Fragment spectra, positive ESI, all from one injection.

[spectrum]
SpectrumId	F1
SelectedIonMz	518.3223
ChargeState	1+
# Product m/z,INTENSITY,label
119.085,9,C9H11+
135.080,3,C9H11O+
184.072,35,C5H15NO4P+
281.139,2,
297.131,1,
415.211,20,
421.352,3,
427.208,2,
445.156,2,
459.238,2,
500.311,3,C26H47NO6P+ (H2O lost)
501.222,6,
501.283,13,
518.320,100,precursor
Annotation: lysophosphatidylcholine; LPC 18:3; C26H48NO7P; [M+H]+. Double-bond position and branching are not determined. Retention time: 64 s.

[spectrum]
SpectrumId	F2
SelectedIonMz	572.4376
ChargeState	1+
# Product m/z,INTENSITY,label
89.059,2,C4H9O2+
133.085,3,C6H13O3+
177.110,2,
230.246,1,C14H32NO+
265.167,1,
415.254,11,C18H39O10+ (C10H23N lost)
511.167,2,
511.184,3,
512.187,1,
512.217,1,
513.183,1,
514.209,1,
555.410,13,C28H59O10+ (NH3 lost)
572.435,100,precursor
Annotation: Likely formula C28H58O10 ([M+NH4]+, ion C28H62NO10+). Estimated probability 0.94. Retention time: 65 s.
Structure candidates for C28H58O10 [M+NH4]+, most likely first: 52% CCCCCCCCCCOCCOCCOCCOCCOCCOCCOCCOCCOCCO | 6% CC(C)CCCCCCCOCCOCCOCCOCCOCCOCCOCCOCCOCCO | 42% something else

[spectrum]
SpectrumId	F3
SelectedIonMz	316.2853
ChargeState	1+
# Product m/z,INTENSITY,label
81.071,5,C6H9+
95.085,6,C7H11+
109.101,4,
155.143,5,C10H19O+ (C8H19NO2 lost)
212.233,4,
235.244,7,
245.226,16,C18H29+ (H9NO3 lost)
253.255,6,
263.237,26,C18H31O+ (2 H2O + NH3 lost)
267.178,4,
281.247,100,C18H33O2+ (H2O + NH3 lost)
299.210,5,
299.256,51,C18H35O3+ (NH3 lost)
316.285,25,precursor
Annotation: Likely formula C18H34O3 ([M+NH4]+, ion C18H38NO3+). Likely class: Fatty Acyls. Estimated probability 0.97. Retention time: 69 s.
Structure candidates for C18H34O3 [M+NH4]+, most likely first: 19% 10-Oxooctadecanoic acid, CCCCCCCCC(=O)CCCCCCCCC(=O)O | 13% FA 18:1+1O, CCCCCCCCC1OC1CCCCCCCC(=O)O | 10% 9-Oxooctadecanoic acid, CCCCCCCCCC(=O)CCCCCCCC(=O)O | 3% 8-oxo-octadecanoic acid, CCCCCCCCCCC(=O)CCCCCCC(=O)O | 3% 12-Oxooctadecanoic acid, CCCCCCC(=O)CCCCCCCCCCC(=O)O | 52% something else

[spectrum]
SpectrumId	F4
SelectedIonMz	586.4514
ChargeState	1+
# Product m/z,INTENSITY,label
89.060,2,C4H9O2+
133.085,4,C6H13O3+
177.115,3,
274.272,3,C16H36NO2+
308.280,2,
309.187,1,
371.234,1,
397.243,1,
415.256,15,C18H39O10+ (C11H25N lost)
429.175,1,
490.228,1,
569.290,1,
569.428,9,C29H61O10+ (NH3 lost)
586.452,100,precursor
Annotation: Composition C29H64NO10+; not identified further. Likely class: Organooxygen compounds. Estimated probability 0.99. Retention time: 75 s.

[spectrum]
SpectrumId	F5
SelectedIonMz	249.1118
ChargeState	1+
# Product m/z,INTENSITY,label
77.043,2,
79.054,3,
103.058,3,
105.069,11,C8H9+ (C6H8O4 lost)
107.087,3,
133.065,100,C9H9O+ (C5H8O3 lost)
143.083,7,
151.070,3,
159.122,3,
169.102,2,
173.100,2,
219.126,5,
231.102,6,C14H15O3+ (H2O lost)
249.112,47,precursor
Annotation: Composition C14H17O4+; not identified further. Estimated probability 1.00. Retention time: 78 s.

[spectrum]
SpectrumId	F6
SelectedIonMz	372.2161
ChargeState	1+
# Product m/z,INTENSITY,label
119.085,3,
131.085,4,C10H11+
133.062,7,
144.092,7,
157.100,2,
159.117,100,C12H15+
205.120,34,
309.184,4,
355.112,5,
355.188,16,C22H27O4+ (NH3 lost)
355.281,3,
372.221,14,
Annotation: Likely formula C22H26O4 ([M+NH4]+, ion C22H30NO4+). Estimated probability 0.94. Retention time: 91 s.

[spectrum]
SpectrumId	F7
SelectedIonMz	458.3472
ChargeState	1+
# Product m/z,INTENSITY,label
89.060,2,
121.064,6,C8H9O+
133.086,6,
165.093,7,
177.113,2,
209.115,5,
227.125,2,
247.207,4,
291.230,6,
315.180,45,C16H27O6+ (C9H21N lost)
441.322,91,C25H45O6+ (NH3 lost)
458.347,100,precursor
Annotation: Likely formula C25H44O6 ([M+NH4]+, ion C25H48NO6+). Likely class: Benzene and substituted derivatives. Estimated probability 0.99. Retention time: 92 s.
Structure candidates for C25H44O6 [M+NH4]+, most likely first: 50% CCCCCCC(C)(C)c1ccc(OCCOCCOCCOCCOCCO)cc1 | 6% CCCCCCCCCc1ccc(OCCOCCOCCOCCOCCO)cc1 | 4% CCC(C)CCC(CC)c1ccc(OCCOCCOCCOCCOCCO)cc1 | 4% CCCCCC(C)(CC)c1ccc(OCCOCCOCCOCCOCCO)cc1 | 36% something else

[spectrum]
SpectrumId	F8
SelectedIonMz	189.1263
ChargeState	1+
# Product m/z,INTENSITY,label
77.039,11,C6H5+ (C7H12O lost)
103.050,4,
105.069,18,C8H9+ (C5H8O lost)
105.083,2,
133.065,100,C9H9O+ (C4H8 lost)
145.105,6,
172.093,6,
189.127,92,precursor
Annotation: Composition C13H17O+; not identified further. Estimated probability 0.99. Retention time: 93 s.
Structure candidates for C13H16O [M+H]+, most likely first: 12% 1-(4-ethylphenyl)-3-methylbut-2-en-1-one, CCc1ccc(C(=O)C=C(C)C)cc1 | 88% something else

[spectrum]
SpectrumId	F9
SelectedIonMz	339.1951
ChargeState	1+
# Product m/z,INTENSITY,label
133.064,41,C9H9O+
189.127,100,C13H17O+ (C9H10O2 lost)
279.197,3,
Annotation: Composition C22H27O3+; not identified further. Estimated probability 0.99. Retention time: 93 s.

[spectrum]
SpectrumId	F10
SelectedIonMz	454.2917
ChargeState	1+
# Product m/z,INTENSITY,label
257.247,2,
293.177,4,
313.274,100,C19H37O3+ (C2H8NO4P lost)
394.264,2,
436.284,7,C21H43NO6P+ (H2O lost)
454.293,57,precursor
Annotation: lysophosphatidylethanolamine; LPE 16:0; C21H44NO7P; [M+H]+. Branching and the place of the chain on the backbone are not determined. Retention time: 97 s.

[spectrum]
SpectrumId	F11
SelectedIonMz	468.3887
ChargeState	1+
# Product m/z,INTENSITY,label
89.060,7,
133.086,11,
177.111,7,
195.121,2,
239.147,2,
283.175,63,C12H27O7+ (C12H27N lost)
451.366,19,C24H51O7+ (NH3 lost)
468.391,100,precursor
Annotation: Likely formula C24H50O7 ([M+NH4]+, ion C24H54NO7+). Estimated probability 0.98. Retention time: 97 s.
Structure candidates for C24H50O7 [M+NH4]+, most likely first: 45% Hexaethylene glycol monododecyl ether, CCCCCCCCCCCCOCCOCCOCCOCCOCCOCCO | 4% CCCCCCCCCCC(C)OCCOCCOCCOCCOCCOCCO (in silico) | 3% CCCCCCCC(CCCC)OCCOCCOCCOCCOCCOCCO | 48% something else

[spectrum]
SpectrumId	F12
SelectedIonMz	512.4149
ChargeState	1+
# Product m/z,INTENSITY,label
89.060,7,C4H9O2+
133.085,14,C6H13O3+
177.110,7,
221.138,2,
239.148,2,
283.176,2,
327.202,56,C14H31O8+ (C12H27N lost)
452.173,2,
495.390,12,C26H55O8+ (NH3 lost)
510.789,1,
512.416,100,precursor
Annotation: Likely formula C26H54O8 ([M+NH4]+, ion C26H58NO8+). Likely class: Organooxygen compounds. Estimated probability 0.97. Retention time: 97 s.
Structure candidates for C26H54O8 [M+NH4]+, most likely first: 18% Dodecylheptaglycol, CCCCCCCCCCCCOCCOCCOCCOCCOCCOCCOCCO | 7% CCCCCCCCCCC(C)OCCOCCOCCOCCOCCOCCOCCO (in silico) | 6% CCCCCCCC(CCCC)OCCOCCOCCOCCOCCOCCOCCO | 69% something else

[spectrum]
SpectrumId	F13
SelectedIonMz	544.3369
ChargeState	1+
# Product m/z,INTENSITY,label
86.097,2,
146.982,17,C2H5NaO4P+
339.289,24,C21H39O3+
361.271,3,
485.264,68,C23H43NaO7P+ (C3H9N lost)
542.607,2,
544.337,100,precursor
Annotation: Likely formula C26H52NO7P ([M+Na]+, ion C26H52NNaO7P+). Likely class: Glycerophospholipids. Estimated probability 0.98. Retention time: 97 s.

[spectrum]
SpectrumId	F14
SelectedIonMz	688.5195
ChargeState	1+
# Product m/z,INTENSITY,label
89.059,2,C4H9O2+
133.085,3,C6H13O3+
177.112,2,C8H17O4+
221.140,1,
309.188,1,C14H29O7+
503.307,12,C22H47O12+ (C12H27N lost)
505.358,1,
628.391,1,
629.325,1,
629.352,1,
629.392,2,
671.497,6,C34H71O12+ (NH3 lost)
686.324,1,
688.521,100,precursor
Annotation: Likely formula C34H70O12 ([M+NH4]+, ion C34H74NO12+). Likely class: Organooxygen compounds. Estimated probability 0.93. Retention time: 98 s.
Structure candidates for C34H70O12 [M+NH4]+, most likely first: 15% CCCCCCCCCCCCOCCOCCOCCOCCOCCOCCOCCOCCOCCOCCOCCO | 5% CCCCCCCCCCC(C)OCCOCCOCCOCCOCCOCCOCCOCCOCCOCCOCCO (in silico) | 80% something else

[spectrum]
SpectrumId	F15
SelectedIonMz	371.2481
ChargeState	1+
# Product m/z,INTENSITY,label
59.062,1,
157.100,1,C12H13+
158.103,1,
214.159,1,
227.127,1,
228.128,1,
293.183,3,
339.185,1,
340.193,1,
341.202,3,C24H25N2+ (C2H6 lost)
353.202,1,
355.217,22,C25H27N2+ (CH4 lost)
356.225,15,
371.248,100,precursor
Annotation: Composition C26H31N2+; not identified further. Estimated probability 0.99. Retention time: 99 s.

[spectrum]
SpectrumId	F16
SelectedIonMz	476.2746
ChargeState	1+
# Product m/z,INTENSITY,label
120.966,2,
195.001,1,C3H9NaO6P+
313.271,10,C19H37O3+ (C2H7NNaO4P lost)
353.264,2,C19H38NaO4+ (C2H6NO3P lost)
415.222,12,C19H37NaO6P+ (C2H7NO lost)
431.863,2,
433.231,59,C19H39NaO7P+ (C2H5N lost)
476.273,100,precursor
Annotation: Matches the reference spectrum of LPE 16:0: C21H44NO7P, ion [M+Na]+. (lysophosphatidylethanolamine). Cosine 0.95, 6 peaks. Retention time: 102 s.

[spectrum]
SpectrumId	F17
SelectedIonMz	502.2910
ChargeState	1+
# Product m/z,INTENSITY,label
120.965,4,
164.008,6,C2H8NNaO4P+
339.289,23,
361.273,3,
405.358,3,
422.385,1,
441.240,1,C21H39NaO6P+ (C2H7NO lost)
443.276,2,
459.248,34,C21H41NaO7P+ (C2H5N lost)
485.293,1,
485.347,1,
502.290,100,precursor
Annotation: [M+Na]+ of C23H46NO7P. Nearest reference: LPE 18:1; the fit is partial. The chain is known only by its carbons and double bonds. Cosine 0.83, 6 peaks. Retention time: 105 s.

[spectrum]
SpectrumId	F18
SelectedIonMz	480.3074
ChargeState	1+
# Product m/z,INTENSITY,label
265.253,2,
308.295,5,C20H38NO+ (C3H9O6P lost)
339.290,100,C21H39O3+ (C2H8NO4P lost)
419.255,3,
462.298,15,C23H45NO6P+ (H2O lost)
480.309,52,precursor
Annotation: lysophosphatidylethanolamine; LPE 18:1; C23H46NO7P; [M+H]+. Retention time: 112 s.

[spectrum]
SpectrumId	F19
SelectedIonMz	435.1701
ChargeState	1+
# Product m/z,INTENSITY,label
117.010,6,
129.008,2,
135.019,1,
147.022,5,
159.013,2,
165.029,8,
183.040,18,
198.999,2,
229.002,40,C5H11O6P2+
334.174,2,
379.102,8,
417.236,1,
418.217,3,
435.171,100,precursor
Annotation: Likely formula C19H32O7P2 ([M+H]+, ion C19H33O7P2+). Likely class: Benzene and substituted derivatives. Estimated probability 0.93. Retention time: 114 s.
Structure candidates for C19H32O7P2 [M+H]+, most likely first: 20% CC(C)(C)c1ccc(OP2OCC(CO)(COP(O)O)CO2)c(C(C)(C)C)c1 (in silico) | 80% something else

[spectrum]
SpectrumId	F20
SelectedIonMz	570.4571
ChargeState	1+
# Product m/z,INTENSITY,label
89.060,5,C4H9O2+
133.086,11,C6H13O3+
177.112,7,C8H17O4+
221.140,2,
265.165,1,
283.177,2,
327.203,2,C14H31O8+
371.229,49,C16H35O9+ (C13H29N lost)
553.431,9,C29H61O9+ (NH3 lost)
568.639,1,
570.459,100,precursor
Annotation: Likely formula C29H60O9 ([M+NH4]+, ion C29H64NO9+). Likely class: Organooxygen compounds. Estimated probability 0.96. Retention time: 115 s.
Structure candidates for C29H60O9 [M+NH4]+, most likely first: 23% CCCCCCCCCCCC(C)OCCOCCOCCOCCOCCOCCOCCOCCO | 6% CCCCCCCCCCCCCOCCOCCOCCOCCOCCOCCOCCOCCO | 3% CCCCCCC(CCCCCC)OCCOCCOCCOCCOCCOCCOCCOCCO (in silico) | 68% something else

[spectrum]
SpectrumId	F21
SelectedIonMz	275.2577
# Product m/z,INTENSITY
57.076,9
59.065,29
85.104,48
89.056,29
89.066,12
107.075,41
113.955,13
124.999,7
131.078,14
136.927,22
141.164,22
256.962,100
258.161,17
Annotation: Not annotated. Retention time: 119 s.

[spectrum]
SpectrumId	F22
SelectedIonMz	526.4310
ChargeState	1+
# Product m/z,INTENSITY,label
89.060,9,
133.086,19,
177.112,10,
221.138,3,
239.149,2,
283.176,3,C12H27O7+
327.202,71,C14H31O8+ (C13H29N lost)
453.122,2,
509.182,7,
509.404,16,C27H57O8+ (NH3 lost)
526.431,100,precursor
Annotation: Likely formula C27H56O8 ([M+NH4]+, ion C27H60NO8+). Likely class: Organooxygen compounds. Estimated probability 0.92. Retention time: 119 s.

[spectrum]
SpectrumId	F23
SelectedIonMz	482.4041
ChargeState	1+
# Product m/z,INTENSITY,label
89.060,12,
133.085,19,
177.111,10,
195.122,3,
239.149,3,
283.175,84,C12H27O7+ (C13H29N lost)
465.380,28,C25H53O7+ (NH3 lost)
482.406,100,precursor
Annotation: Likely formula C25H52O7 ([M+NH4]+, ion C25H56NO7+). Likely class: Organooxygen compounds. Estimated probability 0.94. Retention time: 122 s.
Structure candidates for C25H52O7 [M+NH4]+, most likely first: 22% CCCCCCCCCCCCCOCCOCCOCCOCCOCCOCCO | 10% CCCCCCCCCCCC(C)OCCOCCOCCOCCOCCOCCO (in silico) | 68% something else

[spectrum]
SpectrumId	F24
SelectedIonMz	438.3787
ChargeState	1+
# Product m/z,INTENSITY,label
89.060,13,
133.085,21,
151.095,2,
177.110,6,
195.122,3,
239.148,100,C10H23O6+ (C13H29N lost)
421.352,51,C23H49O6+ (NH3 lost)
438.379,97,precursor
Annotation: Likely formula C23H48O6 ([M+NH4]+, ion C23H52NO6+). Likely class: Organooxygen compounds. Estimated probability 0.98. Retention time: 124 s.
Structure candidates for C23H48O6 [M+NH4]+, most likely first: 20% 2-[2-[2-[2-(2-tridecoxyethoxy)ethoxy]ethoxy]ethoxy]ethanol, CCCCCCCCCCCCCOCCOCCOCCOCCOCCO | 8% CCCCCCCCCCCC(C)OCCOCCOCCOCCOCCO (in silico) | 3% CC(C)CC(C)CCCC(C)CCOCCOCCOCCOCCOCCO | 69% something else

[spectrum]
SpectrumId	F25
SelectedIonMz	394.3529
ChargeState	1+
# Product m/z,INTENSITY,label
89.061,16,
133.086,17,
151.096,4,
177.112,6,
195.123,100,C8H19O5+ (C13H29N lost)
377.327,73,C21H45O5+ (NH3 lost)
394.353,51,precursor
Annotation: Likely formula C21H44O5 ([M+NH4]+, ion C21H48NO5+). Likely class: Organooxygen compounds. Estimated probability 0.95. Retention time: 132 s.
Structure candidates for C21H44O5 [M+NH4]+, most likely first: 26% 2-[2-[2-(2-tridecoxyethoxy)ethoxy]ethoxy]ethanol, CCCCCCCCCCCCCOCCOCCOCCOCCO | 3% 2-[2-[2-[2-(11-methyldodecoxy)ethoxy]ethoxy]ethoxy]ethanol, CC(C)CCCCCCCCCCOCCOCCOCCOCCO | 71% something else

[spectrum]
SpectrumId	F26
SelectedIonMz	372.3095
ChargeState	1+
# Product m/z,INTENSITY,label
81.071,7,C6H9+
95.086,7,C7H11+
109.103,5,
121.101,6,C9H13+
149.132,5,C11H17+
161.131,8,
163.147,5,C12H19+
165.165,5,
175.146,6,
245.226,37,C18H29+ (C3H13NO4 lost)
263.236,78,C18H31O+ (C3H11NO3 lost)
283.261,26,C18H35O2+ (C3H7NO2 lost)
337.272,100,C21H37O3+ (H2O + NH3 lost)
355.283,55,C21H39O4+ (NH3 lost)
Annotation: Composition C21H42NO4+; not identified further. Likely class: Fatty Acyls. Estimated probability 1.00. Retention time: 134 s.

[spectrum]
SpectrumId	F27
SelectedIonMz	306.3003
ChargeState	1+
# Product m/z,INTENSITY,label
89.061,36,
107.071,100,C4H11O3+ (C13H29N lost)
219.174,4,
271.158,3,
289.187,4,
289.272,97,C17H37O3+ (NH3 lost)
306.300,54,precursor
Annotation: Likely formula C17H36O3 ([M+NH4]+, ion C17H40NO3+). Likely class: Organooxygen compounds. Estimated probability 0.95. Retention time: 141 s.
Structure candidates for C17H36O3 [M+NH4]+, most likely first: 44% 2-(2-tridecoxyethoxy)ethanol, CCCCCCCCCCCCCOCCOCCO | 3% 2-[2-(11-methyldodecoxy)ethoxy]ethanol, CC(C)CCCCCCCCCCOCCOCCO | 53% something else

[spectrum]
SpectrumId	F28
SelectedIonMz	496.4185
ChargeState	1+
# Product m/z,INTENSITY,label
89.061,9,
133.086,15,
177.111,8,
195.121,2,
239.148,2,
283.176,67,C12H27O7+
336.326,1,
479.396,23,C26H55O7+ (NH3 lost)
496.422,100,precursor
Annotation: Likely formula C26H54O7 ([M+NH4]+, ion C26H58NO7+). Likely class: Organooxygen compounds. Estimated probability 0.99. Retention time: 148 s.
Structure candidates for C26H54O7 [M+NH4]+, most likely first: 30% 3,6,9,12,15,18-Hexaoxadotriacontan-1-ol, CCCCCCCCCCCCCCOCCOCCOCCOCCOCCOCCO | 7% CCCCCCCCCCCCC(C)OCCOCCOCCOCCOCCOCCO (in silico) | 63% something else

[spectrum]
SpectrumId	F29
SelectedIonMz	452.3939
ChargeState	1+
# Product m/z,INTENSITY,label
89.060,12,
133.085,20,
151.095,2,
177.111,5,
195.122,3,
239.149,92,C10H23O6+
435.367,45,C24H51O6+ (NH3 lost)
452.396,100,precursor
Annotation: Likely formula C24H50O6 ([M+NH4]+, ion C24H54NO6+). Likely class: Organooxygen compounds. Estimated probability 0.98. Retention time: 152 s.
Structure candidates for C24H50O6 [M+NH4]+, most likely first: 43% CCCCCCCCCCCCCCOCCOCCOCCOCCOCCO | 5% CCCCCCCCCCCCC(C)OCCOCCOCCOCCOCCO (in silico) | 52% something else

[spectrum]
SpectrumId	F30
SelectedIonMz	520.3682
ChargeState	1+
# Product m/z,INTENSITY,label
132.080,2,
174.127,100,C12H16N+
347.248,58,C24H31N2+ (C12H15N lost)
503.326,2,
520.369,50,precursor
Annotation: Composition C36H46N3+; not identified further. Estimated probability 0.98. Retention time: 170 s.

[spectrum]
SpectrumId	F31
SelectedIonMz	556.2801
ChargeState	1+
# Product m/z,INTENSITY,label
159.080,13,C11H11O+
175.016,3,
223.063,4,
231.077,4,
283.050,3,
355.067,3,
356.066,3,
357.067,10,
371.104,5,C13H20N2NaO9+ (C11H23NO lost)
372.099,3,
373.099,15,
483.192,9,C20H32N2NaO10+ (C4H11N lost)
539.255,100,C24H40N2NaO10+ (NH3 lost)
556.277,14,precursor
Annotation: Ion C24H43N3NaO10+; neutral C24H43N3O10, RDBE 5; structure open. Retention time: 177 s.

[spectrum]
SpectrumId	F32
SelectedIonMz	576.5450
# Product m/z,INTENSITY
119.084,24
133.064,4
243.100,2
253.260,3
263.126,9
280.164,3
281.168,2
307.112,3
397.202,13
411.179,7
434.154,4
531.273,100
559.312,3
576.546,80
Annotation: Unknown. Retention time: 181 s.

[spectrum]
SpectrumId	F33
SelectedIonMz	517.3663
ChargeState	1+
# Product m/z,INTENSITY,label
149.073,10,C5H13N2OS+
239.235,4,
261.125,4,
268.260,2,
310.273,29,C19H36NO2+
387.303,100,C21H43N2O2S+ (C6H10O3 lost)
499.355,62,C27H51N2O4S+ (H2O lost)
517.363,42,precursor
Annotation: Likely formula C27H52N2O5S ([M+H]+, ion C27H53N2O5S+). Estimated probability 0.95. Retention time: 190 s.
Structure candidates for C27H52N2O5S [M+H]+, most likely first: 17% CCCCCCCCCCCCCCCC(=O)SCCNC(=O)CCNC(=O)C(O)C(C)(C)CO (in silico) | 83% something else

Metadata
This injection: run type: pooled QC; method: QTOF positive mode
Data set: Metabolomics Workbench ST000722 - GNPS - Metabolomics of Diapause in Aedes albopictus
